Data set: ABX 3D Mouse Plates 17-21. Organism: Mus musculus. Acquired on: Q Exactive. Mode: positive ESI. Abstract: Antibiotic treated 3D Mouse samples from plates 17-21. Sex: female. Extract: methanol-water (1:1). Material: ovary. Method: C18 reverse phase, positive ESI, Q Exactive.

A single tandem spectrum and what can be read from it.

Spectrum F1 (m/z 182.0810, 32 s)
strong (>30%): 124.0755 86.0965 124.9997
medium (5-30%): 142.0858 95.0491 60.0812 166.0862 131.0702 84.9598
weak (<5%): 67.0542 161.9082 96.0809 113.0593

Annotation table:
F1 (182.0810): The ion is C9H12NO3+. Estimated probability 1.00.
Assigned peaks: 67.0542: C5H7+ | 95.0491: C6H7O+ (C3H5NO2 lost) | 96.0809: C6H10N+ (C3H2O3 lost) | 113.0593: C6H9O2+ (C3H3NO lost) | 124.0755: C7H10NO+ (C2H2O2 lost)
